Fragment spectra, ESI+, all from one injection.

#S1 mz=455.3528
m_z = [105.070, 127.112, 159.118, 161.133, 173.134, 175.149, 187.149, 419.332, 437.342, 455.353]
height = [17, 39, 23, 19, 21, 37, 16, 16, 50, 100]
assignment = ["C8H9+", "C8H15O+", "", "C12H17+", "C13H17+", "C13H19+", "C14H19+", "C30H43O+ loss of 2 H2O", "C30H45O2+ loss of H2O", "precursor"]
Call: The ion is C30H47O3+. Confidence 1.00. Retention 2.8 min.

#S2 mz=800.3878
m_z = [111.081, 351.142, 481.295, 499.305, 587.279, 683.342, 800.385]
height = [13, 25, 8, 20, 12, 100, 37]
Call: No confident match or formula. Retention 2.8 min.

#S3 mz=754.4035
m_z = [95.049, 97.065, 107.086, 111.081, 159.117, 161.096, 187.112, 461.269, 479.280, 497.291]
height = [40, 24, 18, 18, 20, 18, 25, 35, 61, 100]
assignment = ["C6H7O+", "C6H9O+", "C8H11+", "C7H11O+", "C12H15+", "C11H13O+", "C13H15O+", "", "", "C30H41O6+"]
Call: Level 3: related to the [M+NH4]+ ion of Cucurbitacin B 2-O-beta-D-glucoside, CC(=O)OC(C)(C)C=CC(=O)C(C)(O)C1C(O)CC2(C)C3CC=C4C(CC(OC5OC(CO)C(O)C(O)C5O)C(=O)C4(C)C)C3(C)C(=O)CC12C, with +O (+15.9949 Da). (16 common, 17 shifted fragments) That gives C38H56O14 ([M+NH4]+). The link is tentative. Retention 2.8 min.

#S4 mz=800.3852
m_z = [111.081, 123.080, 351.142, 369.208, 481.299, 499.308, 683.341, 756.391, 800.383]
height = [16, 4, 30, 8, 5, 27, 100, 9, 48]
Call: No annotation. Retention 2.8 min.

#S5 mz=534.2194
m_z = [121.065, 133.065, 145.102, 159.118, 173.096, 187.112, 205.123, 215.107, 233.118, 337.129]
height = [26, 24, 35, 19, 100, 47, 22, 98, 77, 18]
assignment = ["C8H9O+", "C9H9O+", "C11H13+", "C12H15+", "C12H13O+", "C13H15O+", "C13H17O2+", "C14H15O2+", "C14H17O3+", "C17H21O7+ loss of C6H15NO6"]
Call: The ion is C23H36NO13+. Confidence 1.00. Retention 2.9 min.

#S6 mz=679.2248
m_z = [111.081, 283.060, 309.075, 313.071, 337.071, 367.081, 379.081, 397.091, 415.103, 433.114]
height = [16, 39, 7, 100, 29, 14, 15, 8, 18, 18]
assignment = ["C7H11O+", "C16H11O5+", "C18H13O5+", "C17H13O6+", "C19H13O6+", "C20H15O7+", "C21H15O7+", "C21H17O8+", "C21H19O9+", "C21H21O10+"]
Call: Ion C32H39O16+, likely [M+H]+ of C32H38O16; structure open. Confidence 0.98. Retention 3.0 min.

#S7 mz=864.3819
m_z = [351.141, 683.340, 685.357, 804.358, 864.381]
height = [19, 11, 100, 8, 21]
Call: Not annotated. Retention 3.0 min.

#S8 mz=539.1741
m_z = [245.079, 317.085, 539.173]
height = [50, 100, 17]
assignment = ["C12H14NaO4+", "C11H18NaO9+", "precursor"]
Call: Ion C23H32NaO13+, likely [M+Na]+ of C23H32O13; structure open. Confidence 1.00. Retention 3.0 min.

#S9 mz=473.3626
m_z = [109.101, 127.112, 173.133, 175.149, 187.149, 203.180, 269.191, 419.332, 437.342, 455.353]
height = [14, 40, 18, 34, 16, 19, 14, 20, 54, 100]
assignment = ["C8H13+", "C8H15O+", "C13H17+", "C13H19+", "C14H19+", "C15H23+", "C19H25O+", "C30H43O+ loss of 3 H2O", "C30H45O2+ loss of 2 H2O", "C30H47O3+ loss of H2O"]
Call: The ion is C30H49O4+. Confidence 1.00. Retention 3.0 min.

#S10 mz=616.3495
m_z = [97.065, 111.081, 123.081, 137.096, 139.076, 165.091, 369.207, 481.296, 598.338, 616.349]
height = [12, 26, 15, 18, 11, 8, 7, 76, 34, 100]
assignment = ["C6H9O+", "C7H11O+", "C8H11O+", "C9H13O+", "C8H11O2+", "C10H13O2+", "C23H29O4+", "C30H41O5+ loss of C4H9NO4", "C34H48NO8+ loss of H2O", "precursor"]
Call: Level 4: C34H50NO9+. Retention 3.1 min.

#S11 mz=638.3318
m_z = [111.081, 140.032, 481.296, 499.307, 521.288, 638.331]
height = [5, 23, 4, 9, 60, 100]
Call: No confident match or formula. Retention 3.1 min.

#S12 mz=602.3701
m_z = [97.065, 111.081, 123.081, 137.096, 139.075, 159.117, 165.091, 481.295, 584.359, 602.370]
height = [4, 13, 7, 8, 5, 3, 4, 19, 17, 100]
assignment = ["C6H9O+", "C7H11O+", "C8H11O+", "C9H13O+", "C8H11O2+", "C12H15+", "C10H13O2+", "C30H41O5+ loss of C4H11NO3", "C34H50NO7+ loss of H2O", "precursor"]
Call: The ion is C34H52NO8+. Confidence 0.92. Retention 3.1 min.

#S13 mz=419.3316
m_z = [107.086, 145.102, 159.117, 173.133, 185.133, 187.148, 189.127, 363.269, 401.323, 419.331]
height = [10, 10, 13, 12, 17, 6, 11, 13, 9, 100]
assignment = ["C8H11+", "C11H13+", "C12H15+", "C13H17+", "C14H17+", "C14H19+", "C13H17O+", "C26H35O+ loss of C4H8", "", "precursor"]
Call: Tentative composition C30H43O+. Confidence 0.78. Retention 3.2 min.

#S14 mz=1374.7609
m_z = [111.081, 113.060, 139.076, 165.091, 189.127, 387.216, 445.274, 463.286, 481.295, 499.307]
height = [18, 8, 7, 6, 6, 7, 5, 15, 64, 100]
assignment = ["C7H11O+", "C6H9O2+", "C8H11O2+", "C10H13O2+", "C13H17O+", "C23H31O5+", "C30H37O3+", "C30H39O4+", "C30H41O5+", "C30H43O6+"]
Call: Ion C72H112NO24+, likely [2M+NH4]+ of C36H54O12; structure open. Class: Steroids and steroid derivatives. This ion alone may not settle the call. Confidence 0.92. Retention 3.2 min.

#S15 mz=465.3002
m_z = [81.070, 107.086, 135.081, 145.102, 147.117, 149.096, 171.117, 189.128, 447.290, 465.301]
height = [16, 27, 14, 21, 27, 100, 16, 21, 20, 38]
assignment = ["C6H9+", "C8H11+", "C9H11O+", "C11H13+", "C11H15+", "C10H13O+", "C13H15+", "C13H17O+", "C30H39O3+ loss of H2O", "precursor"]
Call: The ion is C30H41O4+. Possibly formed in the source. Confidence 1.00. Retention 3.3 min.

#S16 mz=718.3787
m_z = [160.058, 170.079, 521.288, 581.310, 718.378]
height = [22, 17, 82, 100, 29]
assignment = ["C4H11NNaO4+", "C6H13NNaO3+", "C30H42NaO6+ loss of C6H15NO6", "", "precursor"]
Call: The ion is C36H57NNaO12+. This ion alone may not settle the call. Confidence 0.90. Retention 3.4 min.

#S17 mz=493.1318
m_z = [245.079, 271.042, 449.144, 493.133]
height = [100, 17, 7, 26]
assignment = ["C12H14NaO4+", "C9H12NaO8+", "", "precursor"]
Call: Ion C21H26NaO12+, likely [M+Na]+ of C21H26O12; structure open. Confidence 0.99. Retention 3.4 min.
Possible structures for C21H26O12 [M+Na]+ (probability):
- CCCCOC(=O)c1ccccc1C(=O)OC1OC(COC(=O)CC(=O)O)C(O)C(O)C1O (in silico) (14%)
- something else (86%)

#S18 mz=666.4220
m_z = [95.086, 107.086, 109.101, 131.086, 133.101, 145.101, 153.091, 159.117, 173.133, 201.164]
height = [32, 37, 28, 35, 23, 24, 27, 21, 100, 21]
assignment = ["C7H11+", "C8H11+", "C8H13+", "C10H11+", "C10H13+", "C11H13+", "C9H13O2+", "C12H15+", "C13H17+", "C15H21+"]
Call: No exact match. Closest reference: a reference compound, C=C(C)C(O)CCC(C)(O)C1(O)CCC2(C)C1C(OC(C)=O)CC1C3(C)CCC(OC(=O)CC(=O)O)C(C)(C)C3CCC12C ([M+NH4]+ 638.4263), shifted by +27.9949 (+CO). 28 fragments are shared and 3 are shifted. Likely C36H56O10, observed as [M+NH4]+. The formula is firmer than the structure. Retention 3.5 min.

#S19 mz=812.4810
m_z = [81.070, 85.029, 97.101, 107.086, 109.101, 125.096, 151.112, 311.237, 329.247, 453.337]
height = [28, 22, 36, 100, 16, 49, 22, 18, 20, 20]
assignment = ["C6H9+", "C4H5O2+", "C7H13+", "C8H11+", "C8H13+", "C8H13O+", "C10H15O+", "C22H31O+", "C22H33O2+", "C30H45O3+"]
Call: Ion C42H70NO14+, likely [M+NH4]+ of C42H66O14; structure open. Confidence 0.99. Retention 3.5 min.

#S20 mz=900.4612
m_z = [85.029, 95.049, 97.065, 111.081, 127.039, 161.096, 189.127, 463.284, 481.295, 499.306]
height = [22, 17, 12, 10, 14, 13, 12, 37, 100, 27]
assignment = ["C4H5O2+", "C6H7O+", "C6H9O+", "C7H11O+", "C6H7O3+", "C11H13O+", "C13H17O+", "C30H39O4+", "C30H41O5+", "C30H43O6+"]
Call: Ion C44H70NO18+, likely [M+NH4]+ of C44H66O18; structure open. Confidence 0.94. Retention 3.6 min.
Possible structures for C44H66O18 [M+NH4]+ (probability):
- CC(=O)OC(C)(C)C=CC(=O)C(C)(O)C1C(O)CC2(C)C3CC=C4C(CC(OC5OC(CO)C(O)C(O)C5OC5OC(CO)C(O)C(O)C5O)C(=O)C4(C)C)C3(C)C(=O)CC12C (in silico) (6%)
- CC(=O)OC(C)(C)C=CC(=O)C(C)(O)C1C(O)CC2(C)C3CC=C4C(CC(OC5OC(CO)C(OC6OC(CO)C(O)C(O)C6O)C(O)C5O)C(=O)C4(C)C)C3(C)C(=O)CC12C (in silico) (4%)
- something else (90%)

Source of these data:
Organism: Cucumis melo
Instrument: Q Exactive
Preparation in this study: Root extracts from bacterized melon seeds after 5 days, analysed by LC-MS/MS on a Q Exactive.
Sample: time: 5 days; setting: root position: inicio; material: seed root; treatment: uninoculated control
Data set: Bacterized roots 3
Keywords: bacterial interactions
